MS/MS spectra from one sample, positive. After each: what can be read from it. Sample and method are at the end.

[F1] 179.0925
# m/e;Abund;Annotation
68.0491;1;
95.0601;14;C5H7N2+ (loss of C3H4N2O)
107.0846;2;
110.0704;2;
119.0844;2;
120.0547;2;
133.0642;1;
133.1008;6;
137.0819;100;C6H9N4+ (loss of C2H2O)
151.0377;1;
161.0585;1;
161.0811;3;
161.0948;4;
179.0911;10;precursor
Interpretation: Likely formula C8H10N4O ([M+H]+, ion C8H11N4O+). Confidence 0.91. Observed at 0.2 min.

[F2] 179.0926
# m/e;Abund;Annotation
95.0599;12;C5H7N2+ (loss of C3H4N2O)
107.0850;2;
110.0704;1;
119.0854;1;
120.0549;2;
121.0641;1;
133.0645;1;
133.1010;4;
137.0819;100;C6H9N4+ (loss of C2H2O)
151.0745;2;
151.1112;1;
161.0583;1;
161.0816;3;
161.0950;4;
179.0916;8;precursor
Interpretation: Ion formula C8H11N4O+; adduct and structure open. Confidence 1.00. Observed at 0.5 min.

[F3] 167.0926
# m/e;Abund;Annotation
79.0540;6;
81.0444;9;C4H5N2+ (loss of C3H6N2O)
83.0599;1;
87.0812;1;
97.0637;2;
105.0323;2;
107.0840;3;
109.0641;2;
121.0637;2;
121.0999;3;
122.0709;39;C6H8N3+ (loss of CH3NO)
125.0587;3;
125.0698;3;C6H9N2O+ (loss of CH2N2)
139.0743;2;
139.0975;49;C6H11N4+ (loss of CO)
140.0816;6;C6H10N3O+ (loss of HCN)
149.0231;4;
149.0583;2;
149.0952;2;
149.9397;2;
150.0660;6;C7H8N3O+ (loss of NH3)
167.0933;100;precursor
Interpretation: Ion formula C7H11N4O+; adduct and structure open. Class: Diazines. Confidence 0.99. Observed at 0.6 min.

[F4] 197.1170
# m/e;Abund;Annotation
91.8805;3;
93.0692;5;C7H9+
105.0696;2;C8H9+ (loss of C3H8O3)
107.0853;20;C8H11+ (loss of C3H6O3)
109.0641;2;C7H9O+ (loss of C4H8O2)
109.1005;3;C8H13+ (loss of C3H4O3)
119.0843;2;C9H11+ (loss of C2H6O3)
121.0635;2;
123.0430;2;C7H7O2+ (loss of C4H10O)
123.0796;2;C8H11O+ (loss of C3H6O2)
133.1009;25;C10H13+ (loss of CH2O2 + H2O)
135.1166;36;C10H15+ (loss of CH2O3)
137.0588;4;C8H9O2+ (loss of C3H8O)
137.0952;6;C9H13O+ (loss of C2H4O2)
151.0741;4;C9H11O2+ (loss of C2H6O)
151.1110;7;C10H15O+ (loss of CH2O2)
161.0955;22;C11H13O+ (loss of 2 H2O)
169.0635;2;
169.1013;3;
179.0687;3;
179.1063;100;C11H15O2+ (loss of H2O)
197.1156;71;precursor
Interpretation: C11H16O3, seen as [M+H]+. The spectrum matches Loliolide, CC1(C)CC(O)CC2(C)OC(=O)C=C12 (MSI level 2). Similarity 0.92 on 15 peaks. Observed at 1.1 min.

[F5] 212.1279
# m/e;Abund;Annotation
55.9605;3;
86.1140;4;
94.9747;4;
101.0608;3;
111.0786;4;
118.9596;4;
122.0961;87;C8H12N+ (loss of C3H6O3)
130.0487;7;C5H8NO3+ (loss of C6H10)
134.0962;20;C9H12N+ (loss of C2H6O3)
136.1111;11;C9H14N+ (loss of C2H4O3)
138.0910;16;C8H12NO+ (loss of C3H6O2)
152.1058;7;C9H14NO+ (loss of C2H4O2)
162.0914;36;C10H12NO+ (loss of CH6O2)
166.1228;36;C10H16NO+ (loss of CH2O2)
180.1017;66;C10H14NO2+ (loss of CH4O)
194.1155;7;
212.1281;100;precursor
Interpretation: Likely formula C11H17NO3 ([M+H]+, ion C11H18NO3+). Confidence 0.96. Observed at 1.2 min.

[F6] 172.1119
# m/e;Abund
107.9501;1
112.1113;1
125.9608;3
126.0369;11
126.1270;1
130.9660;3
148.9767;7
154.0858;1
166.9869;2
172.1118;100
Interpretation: No confident match or formula. Observed at 1.6 min.

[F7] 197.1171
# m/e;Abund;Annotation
53.0089;2;
79.9503;2;
93.0694;4;C7H9+
105.0697;2;C8H9+ (loss of C3H8O3)
107.0854;21;C8H11+ (loss of C3H6O3)
109.0641;4;C7H9O+ (loss of C4H8O2)
109.1004;2;C8H13+ (loss of C3H4O3)
117.9567;2;
119.0852;2;C9H11+ (loss of C2H6O3)
121.0638;4;C8H9O+ (loss of C3H8O2)
133.1010;23;C10H13+ (loss of CH2O2 + H2O)
135.1169;37;C10H15+ (loss of CH2O3)
137.0583;4;
137.0951;6;C9H13O+ (loss of C2H4O2)
149.9869;3;
151.0751;2;C9H11O2+ (loss of C2H6O)
151.1104;3;
161.0959;24;C11H13O+ (loss of 2 H2O)
169.0997;2;
179.1065;100;C11H15O2+ (loss of H2O)
183.9048;2;
197.1172;72;precursor
Interpretation: Level 2: Loliolide | C11H16O3 | [M+H]+ | CC1(C)CC(O)CC2(C)OC(=O)C=C12 No standard was run, so an isomer is possible. (Benzofurans). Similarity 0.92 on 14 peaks. Observed at 1.9 min.

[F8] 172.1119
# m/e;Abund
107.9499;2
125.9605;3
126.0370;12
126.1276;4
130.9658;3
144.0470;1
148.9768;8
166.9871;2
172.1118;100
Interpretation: No confident match or formula. Observed at 2.0 min.

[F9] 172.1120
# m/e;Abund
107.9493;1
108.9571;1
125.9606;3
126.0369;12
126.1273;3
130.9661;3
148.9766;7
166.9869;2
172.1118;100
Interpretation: No annotation. Observed at 2.2 min.

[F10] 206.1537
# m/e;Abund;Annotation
126.9006;1;
146.0959;4;
150.0904;2;
151.9923;18;
153.0002;12;
156.9096;1;
164.1068;100;C10H14NO+ (loss of C3H6)
168.8233;1;
175.0008;2;
177.2257;1;
178.1213;2;
185.9089;2;
186.0021;1;
186.9627;1;
188.1072;1;
206.1535;58;precursor
Interpretation: Ion formula C13H20NO+; adduct and structure open. Confidence 0.97. Observed at 2.7 min.

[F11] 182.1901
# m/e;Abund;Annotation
54.0368;1;
55.0540;1;C4H7+
83.0850;4;C6H11+ (loss of C6H13N)
83.8699;1;
100.1117;13;C6H14N+ (loss of C6H10)
103.9764;1;
107.0758;1;
110.9256;1;
140.0701;2;
158.9734;2;
164.0701;3;
165.0540;2;
176.9824;2;
182.1899;100;precursor
Interpretation: Ion formula C12H24N+; adduct and structure open. Confidence 1.00. Observed at 2.9 min.

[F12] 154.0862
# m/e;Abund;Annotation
81.0697;2;
108.0806;8;C7H10N+ (loss of CH2O2)
109.0646;7;C7H9O+ (loss of CH3NO)
111.0678;1;
112.0756;9;C6H10NO+ (loss of C2H2O)
126.0913;100;C7H12NO+ (loss of CO)
136.0757;1;
139.0627;2;
154.0863;40;precursor
Interpretation: Ion formula C8H12NO2+; adduct and structure open. Confidence 1.00. Observed at 3.3 min.

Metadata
Acquired on: Q Exactive
Study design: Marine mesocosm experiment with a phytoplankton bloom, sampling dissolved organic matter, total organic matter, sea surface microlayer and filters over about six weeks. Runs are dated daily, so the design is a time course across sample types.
This injection: run type: blank
Project: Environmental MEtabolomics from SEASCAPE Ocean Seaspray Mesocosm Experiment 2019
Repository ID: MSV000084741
